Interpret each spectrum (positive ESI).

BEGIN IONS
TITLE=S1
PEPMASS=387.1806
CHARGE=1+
69.034 5 C4H5O+
105.070 100 C8H9+
121.065 16 C8H9O+
369.243 10
END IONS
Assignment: Likely formula C22H26O6 ([M+H]+, ion C22H27O6+). Eluted at 14.5 min.
Candidates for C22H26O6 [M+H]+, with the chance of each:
- Cc1ccc(C2OC3COC(c4ccc(C)cc4)OC3C(C(O)CO)O2)cc1: 0.51
- Cc1ccc(C2OCC(C3OC(c4ccc(C)cc4)OC3C(O)CO)O2)cc1: 0.05
- Cc1ccc(C2OCC(C(O)C(O)C3COC(c4ccc(C)cc4)O3)O2)cc1: 0.04
- other: 0.40

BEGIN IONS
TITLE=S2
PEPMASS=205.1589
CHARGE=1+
57.034 51 C3H5O+
87.045 41
93.070 16 C7H9+
95.086 26 C7H11+
107.086 23 C8H11+
109.102 16 C8H13+
121.102 21 C9H13+
145.101 16 C11H13+
147.117 28 C11H15+
149.133 49 C11H17+
177.164 21 C13H21+
187.148 29 C14H19+
188.071 17
205.159 100 C14H21O+ precursor
END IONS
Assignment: Ion formula C14H21O+; adduct and structure open. Eluted at 14.7 min.

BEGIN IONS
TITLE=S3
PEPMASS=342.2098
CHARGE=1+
75.027 70 C3H7S+
81.071 32 C6H9+
92.053 19 C3H10NS+
95.086 44 C7H11+
107.086 27 C8H11+
109.102 29 C8H13+
121.102 20 C9H13+
149.133 27 C11H17+
151.112 35 C10H15O+
177.164 65 C13H21+
187.149 42 C14H19+
205.159 100 C14H21O+
233.154 24 C15H21O2+
296.205 48 C17H30NOS+
END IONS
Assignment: Likely formula C18H31NO3S ([M+H]+, ion C18H32NO3S+). Eluted at 14.8 min.

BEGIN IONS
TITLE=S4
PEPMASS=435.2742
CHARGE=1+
109.102 9 C8H13+
145.102 11 C11H13+
147.117 14 C11H15+
191.107 11 C12H15O2+
213.165 16 C16H21+
227.144 10 C16H19O+
243.138 43 C16H19O2+
245.154 13 C16H21O2+
271.170 18 C18H23O2+
307.243 62 C23H31+
325.255 9 C23H33O+
335.238 49 C24H31O+
353.248 100 C24H33O2+
371.258 13 C24H35O3+
END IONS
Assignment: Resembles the [M+H]+ spectrum of 3-alpha-7-beta-12-keto (CC(CCC(=O)O)C1CCC2C3C(O)CC4CC(O)CCC4(C)C3CC(=O)C12C, m/z 407.2792); the precursor differs by +CO. Formula C25H38O6, [M+H]+. The scaffold is a hypothesis. Eluted at 14.9 min.

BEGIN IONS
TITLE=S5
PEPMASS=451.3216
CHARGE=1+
95.086 32 C7H11+
107.086 24 C8H11+
109.102 35 C8H13+
119.086 37 C9H11+
121.101 29 C9H13+
133.102 39 C10H13+
145.102 36 C11H13+
159.117 100 C12H15+
161.133 39 C12H17+
187.149 65 C14H19+
189.165 53 C14H21+
199.149 27 C15H19+
201.165 35 C15H21+
213.164 38 C16H21+
END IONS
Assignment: Ion formula C30H43O3+; adduct and structure open. Eluted at 15.0 min.

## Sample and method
Species: Mus musculus
Mass spectrometer: Q-Exactive
Study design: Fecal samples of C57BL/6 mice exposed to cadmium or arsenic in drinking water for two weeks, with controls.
Run details: strain: C57BL/6; material: feces; time: 2 weeks exposure; method: nanoLC Q-Exactive positive DDA; medium: drinking water
Dataset: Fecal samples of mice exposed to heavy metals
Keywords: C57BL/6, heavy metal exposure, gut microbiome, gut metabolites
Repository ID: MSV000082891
